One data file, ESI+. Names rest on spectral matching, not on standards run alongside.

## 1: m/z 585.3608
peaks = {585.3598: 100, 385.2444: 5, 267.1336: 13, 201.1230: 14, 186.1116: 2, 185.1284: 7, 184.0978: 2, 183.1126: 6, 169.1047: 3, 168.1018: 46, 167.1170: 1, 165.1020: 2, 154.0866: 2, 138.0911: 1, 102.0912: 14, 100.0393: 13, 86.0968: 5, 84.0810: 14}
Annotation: Likely formula C27H48N6O8 ([M+H]+, ion C27H49N6O8+). Class: Macrolactams. Estimated probability 1.00. It comes off at 268 s.
Possible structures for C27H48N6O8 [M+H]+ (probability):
- dehydroxynocardamine, O=C1CCC(O)=NCCCCCN=C(O)CCC(O)=NCCCCCN(O)C(=O)CCC(O)=NCCCCCN1O: 30%
- O=C1CCC(=O)NCCCCCN(O)C(=O)CCC(=O)NCCCCCNC(=O)CCC(=O)N(O)CCCCCN1 (in silico): 9%
- not listed: 61%
Peak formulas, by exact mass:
- 585.3598 C27H49N6O8+ (precursor)
- 385.2444 C18H33N4O5+
- 267.1336 C13H19N2O4+
- 201.1230 C9H17N2O3+
- 185.1284 C9H17N2O2+
- 184.0978 C9H14NO3+
- 183.1126 C9H15N2O2+
- 168.1018 C9H14NO2+
- 165.1020 C9H13N2O+
- 154.0866 C8H12NO2+
- 102.0912 C5H12NO+
- 100.0393 C4H6NO2+
- 86.0968 C5H12N+
- 84.0810 C5H10N+

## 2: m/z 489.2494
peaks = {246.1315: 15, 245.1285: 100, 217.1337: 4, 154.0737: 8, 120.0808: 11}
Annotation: The ion is C28H33N4O4+. Class: Carboxylic acids and derivatives. Estimated probability 1.00. It comes off at 271 s.
Peak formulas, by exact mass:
- 245.1285 C14H17N2O2+
- 217.1337 C13H17N2O+
- 120.0808 C8H10N+

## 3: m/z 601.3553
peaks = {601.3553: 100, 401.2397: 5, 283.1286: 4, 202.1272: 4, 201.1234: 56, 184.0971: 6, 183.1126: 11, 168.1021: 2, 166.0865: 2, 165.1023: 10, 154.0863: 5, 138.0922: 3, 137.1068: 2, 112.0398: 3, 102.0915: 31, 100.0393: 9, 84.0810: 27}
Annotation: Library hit: deferrioxamine E; C27H48N6O9; [M+H]+; O=C1CCC(=O)N(O)CCCCCNC(=O)CCC(=O)N(O)CCCCCNC(=O)CCC(=O)N(O)CCCCCN1. Belongs to Macrolactams. It comes off at 280 s.
Peak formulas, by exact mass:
- 601.3553 C27H49N6O9+ (precursor)
- 401.2397 C18H33N4O6+
- 283.1286 C13H19N2O5+
- 201.1234 C9H17N2O3+
- 184.0971 C9H14NO3+
- 183.1126 C9H15N2O2+
- 168.1021 C9H14NO2+
- 166.0865 C9H12NO2+
- 165.1023 C9H13N2O+
- 154.0863 C8H12NO2+
- 138.0922 C8H12NO+
- 137.1068 C8H13N2+
- 112.0398 C5H6NO2+
- 102.0915 C5H12NO+
- 100.0393 C4H6NO2+
- 84.0810 C5H10N+

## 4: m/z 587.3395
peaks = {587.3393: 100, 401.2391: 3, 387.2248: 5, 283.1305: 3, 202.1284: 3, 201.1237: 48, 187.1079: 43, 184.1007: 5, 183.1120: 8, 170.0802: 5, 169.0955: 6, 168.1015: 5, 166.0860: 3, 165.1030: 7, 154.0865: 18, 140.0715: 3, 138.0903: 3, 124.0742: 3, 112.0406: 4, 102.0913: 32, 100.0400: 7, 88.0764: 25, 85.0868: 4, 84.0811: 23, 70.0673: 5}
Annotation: [M+H]+, C26H46N6O9, O=C1CCC(=O)N(O)CCCCCNC(=O)CCC(=O)N(O)CCCCNC(=O)CCC(=O)N(O)CCCCCN1, desmethylenylnocardamine [level 2]. Compound class: Phenylpropanoids and polyketides > Macrolactams. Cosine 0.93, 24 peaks. It comes off at 265 s.
Peak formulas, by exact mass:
- 587.3393 C26H47N6O9+ (precursor)
- 401.2391 C18H33N4O6+
- 387.2248 C17H31N4O6+
- 201.1237 C9H17N2O3+
- 187.1079 C8H15N2O3+
- 169.0955 C6H11N5O+•
- 168.1015 C9H14NO2+
- 166.0860 C9H12NO2+
- 165.1030 C9H13N2O+
- 154.0865 C8H12NO2+
- 140.0715 C7H10NO2+
- 102.0913 C5H12NO+
- 100.0400 C4H6NO2+
- 88.0764 C4H10NO+
- 84.0811 C5H10N+

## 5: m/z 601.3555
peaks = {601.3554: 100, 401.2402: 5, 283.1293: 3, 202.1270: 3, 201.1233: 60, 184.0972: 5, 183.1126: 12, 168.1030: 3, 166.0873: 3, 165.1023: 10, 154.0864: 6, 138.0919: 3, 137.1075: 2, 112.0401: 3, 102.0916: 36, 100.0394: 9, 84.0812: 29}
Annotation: Level 2: deferrioxamine E | C27H48N6O9 | [M+H]+ | O=C1CCC(=O)N(O)CCCCCNC(=O)CCC(=O)N(O)CCCCCNC(=O)CCC(=O)N(O)CCCCCN1. Class: Phenylpropanoids and polyketides / Macrolactams. It comes off at 288 s.
Peak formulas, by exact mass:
- 601.3554 C27H49N6O9+ (precursor)
- 401.2402 C18H33N4O6+
- 201.1233 C9H17N2O3+
- 184.0972 C9H14NO3+
- 183.1126 C9H15N2O2+
- 168.1030 C9H14NO2+
- 166.0873 C9H12NO2+
- 165.1023 C9H13N2O+
- 154.0864 C8H12NO2+
- 138.0919 C8H12NO+
- 137.1075 C8H13N2+
- 112.0401 C5H6NO2+
- 102.0916 C5H12NO+
- 100.0394 C4H6NO2+
- 84.0812 C5H10N+

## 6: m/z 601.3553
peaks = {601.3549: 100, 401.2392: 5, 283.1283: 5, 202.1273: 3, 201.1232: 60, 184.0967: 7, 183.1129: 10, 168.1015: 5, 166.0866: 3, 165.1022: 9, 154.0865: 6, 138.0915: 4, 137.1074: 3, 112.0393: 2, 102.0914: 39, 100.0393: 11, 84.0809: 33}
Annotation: C27H48N6O9, seen as [M+H]+. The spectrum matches deferrioxamine E, O=C1CCC(=O)N(O)CCCCCNC(=O)CCC(=O)N(O)CCCCCNC(=O)CCC(=O)N(O)CCCCCN1 (MSI level 2). Belongs to Macrolactams. It comes off at 289 s.
Peak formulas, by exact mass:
- 601.3549 C27H49N6O9+ (precursor)
- 401.2392 C18H33N4O6+
- 283.1283 C13H19N2O5+
- 201.1232 C9H17N2O3+
- 184.0967 C9H14NO3+
- 183.1129 C9H15N2O2+
- 168.1015 C9H14NO2+
- 166.0866 C9H12NO2+
- 165.1022 C9H13N2O+
- 154.0865 C8H12NO2+
- 138.0915 C8H12NO+
- 137.1074 C8H13N2+
- 112.0393 C5H6NO2+
- 102.0914 C5H12NO+
- 100.0393 C4H6NO2+
- 84.0809 C5H10N+

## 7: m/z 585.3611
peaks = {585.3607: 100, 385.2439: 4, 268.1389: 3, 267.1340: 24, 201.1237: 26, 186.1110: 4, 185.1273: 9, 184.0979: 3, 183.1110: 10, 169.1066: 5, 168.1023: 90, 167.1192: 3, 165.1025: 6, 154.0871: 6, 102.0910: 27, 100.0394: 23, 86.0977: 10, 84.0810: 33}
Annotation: Likely formula C27H48N6O8 ([M+H]+, ion C27H49N6O8+). Class: Macrolactams. Estimated probability 1.00. It comes off at 271 s.
Possible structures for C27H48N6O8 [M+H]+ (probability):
- dehydroxynocardamine, O=C1CCC(O)=NCCCCCN=C(O)CCC(O)=NCCCCCN(O)C(=O)CCC(O)=NCCCCCN1O: 30%
- O=C1CCC(=O)NCCCCCN(O)C(=O)CCC(=O)NCCCCCNC(=O)CCC(=O)N(O)CCCCCN1 (in silico): 9%
- not listed: 61%
Peak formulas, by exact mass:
- 585.3607 C27H49N6O8+ (precursor)
- 385.2439 C18H33N4O5+
- 267.1340 C13H19N2O4+
- 201.1237 C9H17N2O3+
- 183.1110 C7H13N5O+•
- 168.1023 C9H14NO2+
- 165.1025 C9H13N2O+
- 154.0871 C8H12NO2+
- 102.0910 C5H12NO+
- 100.0394 C4H6NO2+
- 84.0810 C5H10N+

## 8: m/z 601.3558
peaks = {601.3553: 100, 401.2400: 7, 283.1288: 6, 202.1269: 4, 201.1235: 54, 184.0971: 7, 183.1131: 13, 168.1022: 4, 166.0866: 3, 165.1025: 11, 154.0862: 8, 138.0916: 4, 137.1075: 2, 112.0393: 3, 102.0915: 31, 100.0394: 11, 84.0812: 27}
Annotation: [M+H]+ of deferrioxamine E (C27H48N6O9); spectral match. O=C1CCC(=O)N(O)CCCCCNC(=O)CCC(=O)N(O)CCCCCNC(=O)CCC(=O)N(O)CCCCCN1. Belongs to Phenylpropanoids and polyketides > Macrolactams. It comes off at 281 s.
Peak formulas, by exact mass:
- 601.3553 C27H49N6O9+ (precursor)
- 401.2400 C18H33N4O6+
- 283.1288 C13H19N2O5+
- 201.1235 C9H17N2O3+
- 184.0971 C9H14NO3+
- 183.1131 C9H15N2O2+
- 168.1022 C9H14NO2+
- 166.0866 C9H12NO2+
- 165.1025 C9H13N2O+
- 154.0862 C8H12NO2+
- 138.0916 C8H12NO+
- 137.1075 C8H13N2+
- 112.0393 C5H6NO2+
- 102.0915 C5H12NO+
- 100.0394 C4H6NO2+
- 84.0812 C5H10N+

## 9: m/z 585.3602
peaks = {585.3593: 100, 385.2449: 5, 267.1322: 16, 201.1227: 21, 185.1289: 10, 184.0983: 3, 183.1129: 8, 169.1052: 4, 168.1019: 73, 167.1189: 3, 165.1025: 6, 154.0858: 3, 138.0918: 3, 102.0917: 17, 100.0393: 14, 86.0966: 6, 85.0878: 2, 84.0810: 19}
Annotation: Likely formula C27H48N6O8 ([M+H]+, ion C27H49N6O8+). Class: Macrolactams. Estimated probability 1.00. It comes off at 267 s.
Possible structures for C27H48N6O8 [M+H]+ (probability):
- dehydroxynocardamine, O=C1CCC(O)=NCCCCCN=C(O)CCC(O)=NCCCCCN(O)C(=O)CCC(O)=NCCCCCN1O: 30%
- O=C1CCC(=O)NCCCCCN(O)C(=O)CCC(=O)NCCCCCNC(=O)CCC(=O)N(O)CCCCCN1 (in silico): 9%
- not listed: 61%
Peak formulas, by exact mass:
- 585.3593 C27H49N6O8+ (precursor)
- 385.2449 C18H33N4O5+
- 201.1227 C9H17N2O3+
- 185.1289 C9H17N2O2+
- 183.1129 C9H15N2O2+
- 168.1019 C9H14NO2+
- 167.1189 C9H15N2O+
- 165.1025 C9H13N2O+
- 138.0918 C8H12NO+
- 102.0917 C5H12NO+
- 100.0393 C4H6NO2+
- 86.0966 C5H12N+
- 84.0810 C5H10N+

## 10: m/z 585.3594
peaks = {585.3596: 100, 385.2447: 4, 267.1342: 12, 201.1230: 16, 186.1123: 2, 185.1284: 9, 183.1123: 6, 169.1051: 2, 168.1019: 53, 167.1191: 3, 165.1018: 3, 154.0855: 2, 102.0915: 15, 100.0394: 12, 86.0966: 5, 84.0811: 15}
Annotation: Likely formula C27H48N6O8 ([M+H]+, ion C27H49N6O8+). Class: Macrolactams. Estimated probability 1.00. It comes off at 267 s.
Possible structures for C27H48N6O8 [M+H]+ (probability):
- dehydroxynocardamine, O=C1CCC(O)=NCCCCCN=C(O)CCC(O)=NCCCCCN(O)C(=O)CCC(O)=NCCCCCN1O: 30%
- O=C1CCC(=O)NCCCCCN(O)C(=O)CCC(=O)NCCCCCNC(=O)CCC(=O)N(O)CCCCCN1 (in silico): 9%
- not listed: 61%
Peak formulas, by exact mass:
- 585.3596 C27H49N6O8+ (precursor)
- 385.2447 C18H33N4O5+
- 201.1230 C9H17N2O3+
- 185.1284 C9H17N2O2+
- 183.1123 C9H15N2O2+
- 168.1019 C9H14NO2+
- 165.1018 C9H13N2O+
- 102.0915 C5H12NO+
- 100.0394 C4H6NO2+
- 86.0966 C5H12N+
- 84.0811 C5H10N+

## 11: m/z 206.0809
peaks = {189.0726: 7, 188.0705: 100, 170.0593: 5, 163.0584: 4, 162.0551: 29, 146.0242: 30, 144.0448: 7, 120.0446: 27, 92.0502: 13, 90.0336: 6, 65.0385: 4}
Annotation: The ion is C11H12NO3+. Estimated probability 1.00. It comes off at 278 s.
Peak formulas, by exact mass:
- 188.0705 C11H10NO2+ (H2O lost)
- 170.0593 C11H8NO+ (2 H2O lost)
- 162.0551 C9H8NO2+ (C2H4O lost)
- 144.0448 C9H6NO+ (C2H6O2 lost)
- 120.0446 C7H6NO+ (C4H6O2 lost)
- 92.0502 C6H6N+
- 90.0336 C6H4N+
- 65.0385 C5H5+

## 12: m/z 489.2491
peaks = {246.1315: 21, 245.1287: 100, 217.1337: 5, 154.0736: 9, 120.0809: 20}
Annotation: The ion is C28H33N4O4+. Class: Carboxylic acids and derivatives. Estimated probability 1.00. It comes off at 286 s.
Peak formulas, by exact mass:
- 245.1287 C14H17N2O2+
- 217.1337 C13H17N2O+
- 120.0809 C8H10N+

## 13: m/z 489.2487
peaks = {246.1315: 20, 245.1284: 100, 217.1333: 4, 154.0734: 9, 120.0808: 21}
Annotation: The ion is C28H33N4O4+. Class: Carboxylic acids and derivatives. Estimated probability 1.00. It comes off at 285 s.
Peak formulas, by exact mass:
- 245.1284 C14H17N2O2+
- 217.1333 C13H17N2O+
- 120.0808 C8H10N+

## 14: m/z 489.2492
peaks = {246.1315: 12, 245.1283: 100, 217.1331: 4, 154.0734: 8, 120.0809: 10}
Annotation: The ion is C28H33N4O4+. Class: Carboxylic acids and derivatives. Estimated probability 1.00. It comes off at 270 s.
Peak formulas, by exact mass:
- 245.1283 C14H17N2O2+
- 120.0809 C8H10N+

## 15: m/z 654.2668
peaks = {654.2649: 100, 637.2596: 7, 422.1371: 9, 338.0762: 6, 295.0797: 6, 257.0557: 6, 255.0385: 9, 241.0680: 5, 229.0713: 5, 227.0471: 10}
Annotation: No annotation. It comes off at 284 s.

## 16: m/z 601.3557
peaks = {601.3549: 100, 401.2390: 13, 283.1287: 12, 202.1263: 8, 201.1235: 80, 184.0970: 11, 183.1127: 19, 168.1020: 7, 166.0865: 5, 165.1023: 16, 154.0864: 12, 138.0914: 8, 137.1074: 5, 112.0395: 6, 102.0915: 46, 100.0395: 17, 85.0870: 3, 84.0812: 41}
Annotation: [M+H]+ of deferrioxamine E (C27H48N6O9); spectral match. O=C1CCC(=O)N(O)CCCCCNC(=O)CCC(=O)N(O)CCCCCNC(=O)CCC(=O)N(O)CCCCCN1. Compound class: Phenylpropanoids and polyketides > Macrolactams. It comes off at 283 s.
Peak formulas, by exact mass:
- 601.3549 C27H49N6O9+ (precursor)
- 401.2390 C18H33N4O6+
- 283.1287 C13H19N2O5+
- 201.1235 C9H17N2O3+
- 184.0970 C9H14NO3+
- 183.1127 C9H15N2O2+
- 168.1020 C9H14NO2+
- 166.0865 C9H12NO2+
- 165.1023 C9H13N2O+
- 154.0864 C8H12NO2+
- 138.0914 C8H12NO+
- 137.1074 C8H13N2+
- 112.0395 C5H6NO2+
- 102.0915 C5H12NO+
- 100.0395 C4H6NO2+
- 84.0812 C5H10N+

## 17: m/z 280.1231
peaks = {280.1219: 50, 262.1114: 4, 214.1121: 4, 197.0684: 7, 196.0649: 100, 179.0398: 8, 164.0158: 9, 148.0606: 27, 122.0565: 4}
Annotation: Likely formula C12H17N5OS ([M+H]+, ion C12H18N5OS+). Class: Imidazopyrimidines. Estimated probability 0.99. It comes off at 266 s.
Peak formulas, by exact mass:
- 280.1219 C12H18N5OS+ (precursor)
- 214.1121 C8H16N5S+ (C4H2O lost)
- 196.0649 C7H10N5S+ (C5H8O lost)
- 164.0158 C8H6NOS+

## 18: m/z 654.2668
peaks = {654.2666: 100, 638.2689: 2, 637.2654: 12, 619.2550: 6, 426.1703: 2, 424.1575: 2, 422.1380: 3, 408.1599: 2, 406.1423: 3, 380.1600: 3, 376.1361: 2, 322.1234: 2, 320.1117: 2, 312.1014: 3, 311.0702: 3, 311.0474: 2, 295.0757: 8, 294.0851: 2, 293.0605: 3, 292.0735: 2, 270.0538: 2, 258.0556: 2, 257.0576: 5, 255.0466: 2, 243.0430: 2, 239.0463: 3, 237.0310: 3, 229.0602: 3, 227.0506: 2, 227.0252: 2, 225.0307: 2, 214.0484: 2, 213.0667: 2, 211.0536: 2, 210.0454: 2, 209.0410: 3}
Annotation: Unassigned. It comes off at 286 s.

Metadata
Sample origin: Streptomyces sp. BRA-346
Mass spectrometer: ESI-qQTOF Impact II
Extract: ethyl acetate crude extract
Method: positive mode UPLC-MS/MS
Medium: TSBY
Title: Streptomyces sp. BRA-346 CultureMediaVariation
Accession: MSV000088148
